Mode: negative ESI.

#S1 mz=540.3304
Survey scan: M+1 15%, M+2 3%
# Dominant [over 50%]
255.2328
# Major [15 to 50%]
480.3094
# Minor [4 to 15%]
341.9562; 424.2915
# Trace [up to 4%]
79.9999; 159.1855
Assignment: LPC 16:0, C24H50NO7P, [M+HCOO]-; lysophosphatidylcholine by its class-specific fragments. Retention 245 s. CE 30.
Fragment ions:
- 255.2328 = C16H31O2-
- 480.3094 = C23H47NO7P- (C2H4O2 lost)

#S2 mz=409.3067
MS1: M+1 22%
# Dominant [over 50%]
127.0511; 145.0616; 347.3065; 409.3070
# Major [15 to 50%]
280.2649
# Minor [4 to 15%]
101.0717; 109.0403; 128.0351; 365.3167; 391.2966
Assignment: Composition C23H41N2O4-; not identified further. Class: Carboxylic acids and derivatives. Confidence 1.00. Retention 246 s. CE 30.
Fragment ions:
- 101.0717 = C4H9N2O-
- 109.0403 = C5H5N2O-
- 127.0511 = C5H7N2O2-
- 128.0351 = C5H6NO3-
- 145.0616 = C5H9N2O3-
- 280.2649 = C18H34NO-
- 347.3065 = C22H39N2O- (CH2O3 lost)
- 365.3167 = C22H41N2O2- (CO2 lost)
- 391.2966 = C23H39N2O3- (H2O lost)
- 409.3070 = precursor

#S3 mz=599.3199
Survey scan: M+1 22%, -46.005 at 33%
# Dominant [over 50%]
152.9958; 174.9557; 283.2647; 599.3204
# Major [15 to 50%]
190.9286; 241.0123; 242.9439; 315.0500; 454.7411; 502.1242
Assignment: Fragments are those of a lysophosphatidylinositol. Mass fits LPI 18:0, C27H53O12P, as [M-H]-. Retention 246 s. CE 30.
Fragment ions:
- 152.9958 = C3H6O5P-
- 241.0123 = C6H10O8P-
- 283.2647 = C18H35O2-
- 599.3204 = precursor

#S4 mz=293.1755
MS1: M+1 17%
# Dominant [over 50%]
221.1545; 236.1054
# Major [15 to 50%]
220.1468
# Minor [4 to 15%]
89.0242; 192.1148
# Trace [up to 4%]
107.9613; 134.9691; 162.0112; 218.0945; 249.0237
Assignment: Formula only (level 4): ion C17H25O4-; adduct uncertain. Retention 247 s. CE 30.
Fragment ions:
- 89.0242 = C3H5O3-
- 220.1468 = C14H20O2-•
- 221.1545 = C14H21O2- (C3H4O2 lost)
- 236.1054 = C13H16O4-•

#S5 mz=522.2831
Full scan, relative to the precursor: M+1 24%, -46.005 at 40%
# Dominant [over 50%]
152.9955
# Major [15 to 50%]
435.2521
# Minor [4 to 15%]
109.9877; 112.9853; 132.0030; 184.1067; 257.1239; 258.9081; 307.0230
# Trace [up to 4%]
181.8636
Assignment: Composition C24H45NO9P-; not identified further. Confidence 0.99. Retention 248 s. CE 30.
Fragment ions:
- 109.9877 = C4NO3-
- 152.9955 = C3H6O5P-
- 435.2521 = C21H40O7P- (C3H5NO2 lost)

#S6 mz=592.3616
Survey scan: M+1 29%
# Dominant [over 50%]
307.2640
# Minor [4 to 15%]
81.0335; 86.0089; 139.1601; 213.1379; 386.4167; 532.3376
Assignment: Level 3: LPC 20:2 | C28H54NO7P | [M+HCOO]-. Retention 250 s. CE 30.
Fragment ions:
- 307.2640 = C20H35O2-

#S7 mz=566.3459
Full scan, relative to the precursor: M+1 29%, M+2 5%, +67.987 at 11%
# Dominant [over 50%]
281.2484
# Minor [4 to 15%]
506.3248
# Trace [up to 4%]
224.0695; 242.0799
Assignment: Ion C27H53NO9P-, likely [M+HCOO]- of C26H52NO7P; structure open. Confidence 0.99. Retention 250 s. CE 30.
Fragment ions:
- 281.2484 = C18H33O2-
- 506.3248 = C25H49NO7P- (C2H4O2 lost)

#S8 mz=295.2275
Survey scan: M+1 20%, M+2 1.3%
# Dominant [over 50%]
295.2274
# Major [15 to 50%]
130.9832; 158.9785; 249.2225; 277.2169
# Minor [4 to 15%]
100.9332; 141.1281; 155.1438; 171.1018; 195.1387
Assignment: Composition C18H31O3-; not identified further. Class: Fatty Acyls. Confidence 0.96. Retention 251 s. CE 30.
Fragment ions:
- 141.1281 = C9H17O-
- 155.1438 = C10H19O-
- 171.1018 = C9H15O3-
- 195.1387 = C12H19O2-
- 249.2225 = C17H29O- (CH2O2 lost)
- 277.2169 = C18H29O2- (H2O lost)
- 295.2274 = precursor

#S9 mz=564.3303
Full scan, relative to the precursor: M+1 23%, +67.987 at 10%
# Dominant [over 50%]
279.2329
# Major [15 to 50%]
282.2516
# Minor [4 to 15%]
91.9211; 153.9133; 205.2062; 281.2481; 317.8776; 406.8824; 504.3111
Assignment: Fragments are those of a lysophosphatidylcholine. Mass fits LPC 18:2, C26H50NO7P, as [M+HCOO]-. Retention 252 s. CE 30.
Fragment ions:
- 279.2329 = C18H31O2-
- 281.2481 = C18H33O2-
- 504.3111 = C25H47NO7P- (C2H4O2 lost)

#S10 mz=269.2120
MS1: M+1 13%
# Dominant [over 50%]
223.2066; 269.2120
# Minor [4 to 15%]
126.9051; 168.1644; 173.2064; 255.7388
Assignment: Composition C16H29O3-; not identified further. Confidence 0.96. Retention 253 s. CE 30.
Fragment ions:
- 223.2066 = C15H27O- (CH2O2 lost)
- 269.2120 = precursor

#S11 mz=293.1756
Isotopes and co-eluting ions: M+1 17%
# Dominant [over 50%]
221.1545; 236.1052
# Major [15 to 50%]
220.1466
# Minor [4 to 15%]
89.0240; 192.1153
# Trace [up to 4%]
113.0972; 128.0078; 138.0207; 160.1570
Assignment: Formula only (level 4): ion C17H25O4-; adduct uncertain. Retention 254 s. CE 30.
Fragment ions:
- 89.0240 = C3H5O3-
- 220.1466 = C14H20O2-•
- 221.1545 = C14H21O2- (C3H4O2 lost)
- 236.1052 = C13H16O4-•

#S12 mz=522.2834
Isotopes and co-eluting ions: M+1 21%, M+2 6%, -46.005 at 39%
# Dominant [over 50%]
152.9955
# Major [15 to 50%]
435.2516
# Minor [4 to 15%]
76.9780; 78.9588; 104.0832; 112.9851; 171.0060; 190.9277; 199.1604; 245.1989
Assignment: Composition C24H45NO9P-; not identified further. Confidence 1.00. Retention 255 s. CE 30.
Fragment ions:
- 78.9588 = O3P-
- 152.9955 = C3H6O5P-
- 171.0060 = C3H8O6P-
- 435.2516 = C21H40O7P- (C3H5NO2 lost)

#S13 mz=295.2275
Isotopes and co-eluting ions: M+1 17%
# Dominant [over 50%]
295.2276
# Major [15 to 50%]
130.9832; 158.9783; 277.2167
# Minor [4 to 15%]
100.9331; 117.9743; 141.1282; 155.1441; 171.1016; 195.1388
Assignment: Composition C18H31O3-; not identified further. Class: Fatty Acyls. Confidence 0.96. Retention 257 s. CE 30.
Fragment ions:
- 141.1282 = C9H17O-
- 155.1441 = C10H19O-
- 171.1016 = C9H15O3-
- 195.1388 = C12H19O2-
- 277.2167 = C18H29O2- (H2O lost)
- 295.2276 = precursor

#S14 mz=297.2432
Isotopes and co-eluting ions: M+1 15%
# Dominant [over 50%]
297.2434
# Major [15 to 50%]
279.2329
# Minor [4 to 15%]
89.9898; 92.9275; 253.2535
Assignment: Composition C18H33O3-; not identified further. Class: Fatty Acyls. Confidence 1.00. Retention 257 s. CE 30.
Fragment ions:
- 253.2535 = C17H33O- (CO2 lost)
- 279.2329 = C18H31O2- (H2O lost)
- 297.2434 = precursor

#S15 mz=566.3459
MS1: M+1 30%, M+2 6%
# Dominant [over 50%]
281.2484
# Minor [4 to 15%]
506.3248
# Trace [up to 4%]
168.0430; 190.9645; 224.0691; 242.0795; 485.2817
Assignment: lysophosphatidylcholine; LPC 18:1; C26H52NO7P; [M+HCOO]-. Retention 259 s. CE 30.
Fragment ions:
- 281.2484 = C18H33O2-
- 506.3248 = C25H49NO7P- (C2H4O2 lost)

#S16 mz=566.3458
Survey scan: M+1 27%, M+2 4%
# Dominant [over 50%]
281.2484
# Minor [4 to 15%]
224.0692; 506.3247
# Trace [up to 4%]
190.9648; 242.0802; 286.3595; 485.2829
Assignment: Fragments are those of a lysophosphatidylcholine. Mass fits LPC 18:1, C26H52NO7P, as [M+HCOO]-. Retention 265 s. CE 30.
Fragment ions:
- 224.0692 = C7H15NO5P-
- 281.2484 = C18H33O2-
- 506.3247 = C25H49NO7P- (C2H4O2 lost)

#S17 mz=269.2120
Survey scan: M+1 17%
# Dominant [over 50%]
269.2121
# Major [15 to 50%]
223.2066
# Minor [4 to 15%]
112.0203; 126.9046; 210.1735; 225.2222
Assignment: Composition C16H29O3-; not identified further. Confidence 0.97. Retention 265 s. CE 30.
Fragment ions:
- 223.2066 = C15H27O- (CH2O2 lost)
- 225.2222 = C15H29O- (CO2 lost)
- 269.2121 = precursor

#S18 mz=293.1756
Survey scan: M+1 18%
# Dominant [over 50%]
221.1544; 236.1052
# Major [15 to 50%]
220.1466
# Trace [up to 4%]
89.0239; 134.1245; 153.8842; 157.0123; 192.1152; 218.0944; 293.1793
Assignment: Precursor ion composition C17H25O4-; no structure assigned. Retention 266 s. CE 30.
Fragment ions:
- 220.1466 = C14H20O2-•
- 221.1544 = C14H21O2- (C3H4O2 lost)
- 236.1052 = C13H16O4-•

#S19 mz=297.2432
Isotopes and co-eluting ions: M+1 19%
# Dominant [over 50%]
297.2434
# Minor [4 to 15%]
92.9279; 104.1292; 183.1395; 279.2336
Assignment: Composition C18H33O3-; not identified further. Confidence 0.99. Retention 270 s. CE 30.
Fragment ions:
- 183.1395 = C11H19O2-
- 279.2336 = C18H31O2- (H2O lost)
- 297.2434 = precursor

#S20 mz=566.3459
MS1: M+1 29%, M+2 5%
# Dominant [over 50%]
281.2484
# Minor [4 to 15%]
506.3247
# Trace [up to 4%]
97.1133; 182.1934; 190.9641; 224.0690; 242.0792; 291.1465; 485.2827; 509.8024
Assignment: LPC 18:1, C26H52NO7P, [M+HCOO]-; lysophosphatidylcholine by its class-specific fragments. Double-bond position and branching are not determined. Retention 272 s. CE 30.
Fragment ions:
- 281.2484 = C18H33O2-
- 506.3247 = C25H49NO7P- (C2H4O2 lost)

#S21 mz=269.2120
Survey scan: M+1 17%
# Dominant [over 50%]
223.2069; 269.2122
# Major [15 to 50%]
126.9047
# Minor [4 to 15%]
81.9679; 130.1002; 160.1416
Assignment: Composition C16H29O3-; not identified further. Confidence 0.97. Retention 272 s. CE 30.
Fragment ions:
- 223.2069 = C15H27O- (CH2O2 lost)
- 269.2122 = precursor

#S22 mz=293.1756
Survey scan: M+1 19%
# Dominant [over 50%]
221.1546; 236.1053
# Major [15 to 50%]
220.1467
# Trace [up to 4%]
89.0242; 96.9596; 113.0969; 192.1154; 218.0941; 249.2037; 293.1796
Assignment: Level 4: C17H25O4-. Retention 273 s. CE 30.
Fragment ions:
- 220.1467 = C14H20O2-•
- 221.1546 = C14H21O2- (C3H4O2 lost)
- 236.1053 = C13H16O4-•

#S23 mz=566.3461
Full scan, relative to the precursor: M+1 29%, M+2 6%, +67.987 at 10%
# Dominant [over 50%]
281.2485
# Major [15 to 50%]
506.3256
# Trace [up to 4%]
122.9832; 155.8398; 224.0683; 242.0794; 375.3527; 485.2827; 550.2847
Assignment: [M+HCOO]- of LPC 18:1, C26H52NO7P (rule-based lipid annotation). The chain is known only by its carbons and double bonds. Retention 278 s. CE 30.
Fragment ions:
- 281.2485 = C18H33O2-
- 506.3256 = C25H49NO7P- (C2H4O2 lost)

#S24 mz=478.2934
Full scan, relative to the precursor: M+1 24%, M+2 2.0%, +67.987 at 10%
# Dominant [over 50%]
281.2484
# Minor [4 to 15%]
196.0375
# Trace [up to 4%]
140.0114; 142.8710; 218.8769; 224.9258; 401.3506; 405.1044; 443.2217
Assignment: [M-H]- of LPE 18:1, C23H46NO7P (rule-based lipid annotation). Retention 278 s. CE 30.
Fragment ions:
- 196.0375 = C5H11NO5P-
- 281.2484 = C18H33O2-

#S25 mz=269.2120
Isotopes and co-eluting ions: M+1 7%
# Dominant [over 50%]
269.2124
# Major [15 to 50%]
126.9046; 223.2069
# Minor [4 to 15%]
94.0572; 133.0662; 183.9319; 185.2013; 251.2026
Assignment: Composition C16H29O3-; not identified further. Confidence 0.94. Retention 279 s. CE 30.
Fragment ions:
- 133.0662 = C9H9O-
- 223.2069 = C15H27O- (CH2O2 lost)
- 251.2026 = C16H27O2- (H2O lost)
- 269.2124 = precursor

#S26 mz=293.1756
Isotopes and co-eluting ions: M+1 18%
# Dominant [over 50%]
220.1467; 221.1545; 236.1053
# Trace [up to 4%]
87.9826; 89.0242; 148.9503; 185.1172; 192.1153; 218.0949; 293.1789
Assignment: Formula only (level 4): ion C17H25O4-; adduct uncertain. Retention 280 s. CE 30.
Fragment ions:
- 220.1467 = C14H20O2-•
- 221.1545 = C14H21O2- (C3H4O2 lost)
- 236.1053 = C13H16O4-•
- 293.1789 = precursor

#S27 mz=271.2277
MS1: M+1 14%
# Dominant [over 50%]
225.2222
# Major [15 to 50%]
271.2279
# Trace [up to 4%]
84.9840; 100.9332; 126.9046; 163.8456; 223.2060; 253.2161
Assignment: Composition C16H31O3-; not identified further. Class: Fatty Acyls. Confidence 1.00. Retention 282 s. CE 30.
Fragment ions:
- 225.2222 = C15H29O- (CH2O2 lost)
- 271.2279 = precursor

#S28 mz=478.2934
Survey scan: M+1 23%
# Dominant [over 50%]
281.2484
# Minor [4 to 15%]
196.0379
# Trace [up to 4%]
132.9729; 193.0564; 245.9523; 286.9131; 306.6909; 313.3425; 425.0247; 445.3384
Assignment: [M-H]- of LPE 18:1, C23H46NO7P (rule-based lipid annotation). Retention 285 s. CE 30.
Fragment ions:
- 196.0379 = C5H11NO5P-
- 281.2484 = C18H33O2-

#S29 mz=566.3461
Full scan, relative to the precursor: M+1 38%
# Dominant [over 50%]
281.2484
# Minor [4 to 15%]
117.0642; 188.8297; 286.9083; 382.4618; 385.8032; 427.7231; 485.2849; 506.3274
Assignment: Fragments are those of a lysophosphatidylcholine. Mass fits LPC 18:1, C26H52NO7P, as [M+HCOO]-. Retention 286 s. CE 30.
Fragment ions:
- 281.2484 = C18H33O2-

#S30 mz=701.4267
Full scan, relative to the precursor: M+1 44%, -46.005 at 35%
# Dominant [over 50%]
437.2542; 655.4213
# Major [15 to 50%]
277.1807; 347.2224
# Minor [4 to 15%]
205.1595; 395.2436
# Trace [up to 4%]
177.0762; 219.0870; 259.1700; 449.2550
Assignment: Composition C40H61O10-; not identified further. Confidence 0.98. Retention 287 s. CE 30.
Fragment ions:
- 205.1595 = C14H21O-
- 277.1807 = C17H25O3-
- 347.2224 = C21H31O4-
- 395.2436 = C22H35O6-
- 437.2542 = C24H37O7-
- 655.4213 = C39H59O8- (CH2O2 lost)

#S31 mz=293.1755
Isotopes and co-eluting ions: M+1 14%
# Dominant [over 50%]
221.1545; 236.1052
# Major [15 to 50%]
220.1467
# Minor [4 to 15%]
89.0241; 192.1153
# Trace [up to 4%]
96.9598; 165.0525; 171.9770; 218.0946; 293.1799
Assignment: Formula only (level 4): ion C17H25O4-; adduct uncertain. Retention 288 s. CE 30.
Fragment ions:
- 89.0241 = C3H5O3-
- 220.1467 = C14H20O2-•
- 221.1545 = C14H21O2- (C3H4O2 lost)
- 236.1052 = C13H16O4-•

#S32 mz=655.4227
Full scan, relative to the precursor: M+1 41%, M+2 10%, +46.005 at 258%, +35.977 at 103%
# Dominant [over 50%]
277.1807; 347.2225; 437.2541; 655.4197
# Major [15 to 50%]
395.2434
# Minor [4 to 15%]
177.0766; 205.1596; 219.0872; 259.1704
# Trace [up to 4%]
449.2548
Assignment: Ion C39H59O8-, likely [M-H]- of C39H60O8; structure open. Class: Benzene and substituted derivatives. Confidence 1.00. Retention 289 s. CE 30.
Candidates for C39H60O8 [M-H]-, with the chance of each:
- CC(C)(C)c1cc(CCC(=O)OCC(CO)(CO)COC(=O)CCc2cc(C(C)(C)C)c(O)c(C(C)(C)C)c2)cc(C(C)(C)C)c1O: 0.55
- other: 0.45
Fragment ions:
- 177.0766 = C7H13O5-
- 205.1596 = C14H21O-
- 219.0872 = C9H15O6-
- 259.1704 = C17H23O2-
- 277.1807 = C17H25O3-
- 347.2225 = C21H31O4-
- 395.2434 = C22H35O6-
- 437.2541 = C24H37O7-
- 655.4197 = precursor

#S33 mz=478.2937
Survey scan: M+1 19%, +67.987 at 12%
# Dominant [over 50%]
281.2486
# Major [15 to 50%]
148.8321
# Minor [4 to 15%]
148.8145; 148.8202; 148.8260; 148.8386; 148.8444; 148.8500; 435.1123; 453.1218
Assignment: Ion C23H45NO7P-, likely [M-H]- of C23H46NO7P; structure open. Class: Glycerophospholipids. Confidence 0.98. Retention 293 s. CE 30.
Fragment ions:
- 281.2486 = C18H33O2-

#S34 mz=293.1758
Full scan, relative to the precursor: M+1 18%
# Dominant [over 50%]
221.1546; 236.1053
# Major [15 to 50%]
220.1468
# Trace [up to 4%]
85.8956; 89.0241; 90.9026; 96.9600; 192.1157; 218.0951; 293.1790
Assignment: The ion is best explained as C17H25O4-. Retention 295 s. CE 30.
Fragment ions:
- 220.1468 = C14H20O2-•
- 221.1546 = C14H21O2- (C3H4O2 lost)
- 236.1053 = C13H16O4-•
- 293.1790 = precursor

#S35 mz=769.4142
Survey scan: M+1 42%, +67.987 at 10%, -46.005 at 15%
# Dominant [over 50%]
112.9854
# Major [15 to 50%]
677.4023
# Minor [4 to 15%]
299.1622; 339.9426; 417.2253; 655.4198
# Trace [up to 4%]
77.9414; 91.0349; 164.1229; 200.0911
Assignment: Composition C41H60F3O10-; not identified further. Class: Benzene and substituted derivatives. Another ion of the same compound would help confirm this. Confidence 0.98. Retention 297 s. CE 30.
Fragment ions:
- 112.9854 = C2F3O2-

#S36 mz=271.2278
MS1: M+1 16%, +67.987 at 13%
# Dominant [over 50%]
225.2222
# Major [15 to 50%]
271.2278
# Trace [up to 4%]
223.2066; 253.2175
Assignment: Composition C16H31O3-; not identified further. Class: Fatty Acyls. Confidence 1.00. Retention 301 s. CE 30.
Fragment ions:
- 225.2222 = C15H29O- (CH2O2 lost)
- 271.2278 = precursor

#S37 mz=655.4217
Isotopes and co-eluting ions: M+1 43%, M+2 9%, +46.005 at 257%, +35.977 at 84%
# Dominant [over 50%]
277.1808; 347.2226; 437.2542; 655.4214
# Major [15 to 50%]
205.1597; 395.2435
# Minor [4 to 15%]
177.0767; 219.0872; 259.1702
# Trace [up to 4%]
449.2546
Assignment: Composition C39H59O8-; not identified further. Class: Benzene and substituted derivatives. Confidence 1.00. Retention 304 s. CE 30.
Fragment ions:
- 177.0767 = C7H13O5-
- 205.1597 = C14H21O-
- 219.0872 = C9H15O6-
- 259.1702 = C17H23O2-
- 277.1808 = C17H25O3-
- 347.2226 = C21H31O4-
- 395.2435 = C22H35O6-
- 437.2542 = C24H37O7-
- 655.4214 = precursor

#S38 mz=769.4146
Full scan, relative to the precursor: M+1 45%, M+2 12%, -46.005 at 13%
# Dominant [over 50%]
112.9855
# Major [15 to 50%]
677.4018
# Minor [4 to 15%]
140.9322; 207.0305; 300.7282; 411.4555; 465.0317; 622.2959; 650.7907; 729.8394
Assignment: Composition C41H60F3O10-; not identified further. Class: Benzene and substituted derivatives. Another ion of the same compound would help confirm this. Confidence 0.98. Retention 305 s. CE 30.
Fragment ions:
- 112.9855 = C2F3O2-
- 677.4018 = C39H56F3O6- (C2H4O4 lost)

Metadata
Source: Helicoverpa armigera
Acquired on: Thermo Fusion Tribrid Orbitrap
Time: early response (0.5-6 h)
Treatment: artificial diet (control)
Method: negative mode
Material: whole larvae
Medium: artificial diet
This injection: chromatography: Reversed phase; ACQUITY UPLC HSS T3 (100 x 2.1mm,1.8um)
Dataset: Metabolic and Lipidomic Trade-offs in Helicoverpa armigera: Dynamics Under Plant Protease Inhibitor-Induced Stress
